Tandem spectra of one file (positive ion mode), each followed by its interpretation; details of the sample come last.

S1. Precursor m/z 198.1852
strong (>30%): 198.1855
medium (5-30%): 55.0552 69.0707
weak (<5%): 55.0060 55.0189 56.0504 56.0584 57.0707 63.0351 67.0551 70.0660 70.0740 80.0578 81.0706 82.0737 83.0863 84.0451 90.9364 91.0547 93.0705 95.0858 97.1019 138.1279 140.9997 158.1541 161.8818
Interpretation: Likely formula C12H23NO ([M+H]+, ion C12H24NO+). Estimated probability 0.95. tR 793 s.
Assigned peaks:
  55.0189: C3H3O+
  55.0552: C4H7+
  56.0504: C3H6N+
  57.0707: C4H9+
  67.0551: C5H7+
  69.0707: C5H9+
  70.0660: C4H8N+
  81.0706: C6H9+
  83.0863: C6H11+
  84.0451: C4H6NO+
  91.0547: C7H7+
  93.0705: C7H9+
  95.0858: C7H11+
  97.1019: C7H13+
  138.1279: C9H16N+
  158.1541: C9H20NO+
  198.1855: precursor

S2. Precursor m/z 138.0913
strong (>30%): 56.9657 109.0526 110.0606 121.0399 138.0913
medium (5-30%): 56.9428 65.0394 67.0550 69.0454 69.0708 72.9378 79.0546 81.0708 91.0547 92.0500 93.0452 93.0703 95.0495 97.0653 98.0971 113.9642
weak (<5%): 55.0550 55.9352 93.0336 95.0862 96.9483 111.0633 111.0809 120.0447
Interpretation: Likely formula C8H11NO ([M+H]+, ion C8H12NO+). Estimated probability 0.92. tR 872 s.
Ranked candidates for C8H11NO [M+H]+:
  10% 4-(ethylamino)phenol, CCNc1ccc(O)cc1
  90% not listed
Assigned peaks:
  65.0394: C5H5+
  67.0550: C5H7+
  69.0708: C5H9+
  79.0546: C6H7+
  81.0708: C6H9+
  91.0547: C7H7+
  92.0500: C6H6N+
  93.0703: C7H9+
  95.0495: C6H7O+
  95.0862: C7H11+
  97.0653: C6H9O+
  109.0526: C6H7NO+•
  110.0606: C6H8NO+
  111.0809: C7H11O+
  138.0913: precursor

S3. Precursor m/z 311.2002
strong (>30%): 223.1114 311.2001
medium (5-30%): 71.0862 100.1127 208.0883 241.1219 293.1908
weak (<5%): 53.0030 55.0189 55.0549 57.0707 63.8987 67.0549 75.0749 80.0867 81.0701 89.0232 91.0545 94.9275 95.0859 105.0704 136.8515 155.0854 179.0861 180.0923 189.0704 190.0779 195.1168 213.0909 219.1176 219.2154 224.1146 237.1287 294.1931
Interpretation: [M+H]+ of C21H26O2: Cannabinol, CCCCCc1cc(O)c2c(c1)OC(C)(C)c1ccc(C)cc1-2, or an isomer much like it. Class: Benzopyrans. Estimated probability 0.94. tR 833 s.
Ranked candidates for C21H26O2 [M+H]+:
  39% Cannabinol, CCCCCc1cc(O)c2c(c1)OC(C)(C)c1ccc(C)cc1-2
  4% 6,6,10-trimethyl-3-pentylbenzo[c]chromen-1-ol, CCCCCc1cc(O)c2c(c1)OC(C)(C)c1cccc(C)c1-2
  57% not listed
Assigned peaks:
  53.0030: C3HO+
  55.0189: C3H3O+
  55.0549: C4H7+
  57.0707: C4H9+
  67.0549: C5H7+
  71.0862: C5H11+
  81.0701: C6H9+
  91.0545: C7H7+
  95.0859: C7H11+
  105.0704: C8H9+
  155.0854: C12H11+
  179.0861: C14H11+
  195.1168: C15H15+
  208.0883: C15H12O+•
  213.0909: C14H13O2+
  223.1114: C16H15O+
  237.1287: C17H17O+
  241.1219: C16H17O2+
  293.1908: C21H25O+
  311.2001: precursor

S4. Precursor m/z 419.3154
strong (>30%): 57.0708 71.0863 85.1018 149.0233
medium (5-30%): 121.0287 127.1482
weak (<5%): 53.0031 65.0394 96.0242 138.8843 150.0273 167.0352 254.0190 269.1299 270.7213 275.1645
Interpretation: Neutral formula C26H42O4 ([M+H]+); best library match Diisononyl phthalate, SMILES CC(C)CCCCCCOC(=O)c1ccccc1C(=O)OCCCCCCC(C)C. A positional isomer or stereoisomer could give the same spectrum. Compound class: Benzenoids / Benzene and substituted derivatives. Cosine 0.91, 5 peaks. tR 823 s.
Assigned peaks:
  57.0708: C4H9+
  71.0863: C5H11+
  85.1018: C6H13+
  121.0287: C7H5O2+
  149.0233: C8H5O3+

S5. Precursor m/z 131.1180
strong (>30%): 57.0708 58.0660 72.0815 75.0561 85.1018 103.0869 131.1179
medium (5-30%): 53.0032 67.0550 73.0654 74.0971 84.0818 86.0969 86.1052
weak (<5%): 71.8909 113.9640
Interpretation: Likely formula C6H14N2O ([M+H]+, ion C6H15N2O+). Estimated probability 0.92. tR 818 s.
Ranked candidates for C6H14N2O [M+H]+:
  31% N-butyl-N-ethylnitrous amide, CCCCN(CC)N=O
  69% not listed
Assigned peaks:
  53.0032: C3HO+
  57.0708: C4H9+
  58.0660: C3H8N+
  67.0550: C5H7+
  72.0815: C4H10N+
  73.0654: C4H9O+
  74.0971: C4H12N+
  75.0561: C2H7N2O+
  84.0818: C5H10N+
  86.0969: C5H12N+
  103.0869: C4H11N2O+
  131.1179: precursor

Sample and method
Species named by the depositors: Water
Method: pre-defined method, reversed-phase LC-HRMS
Material: river water passive sampler extract
Accession: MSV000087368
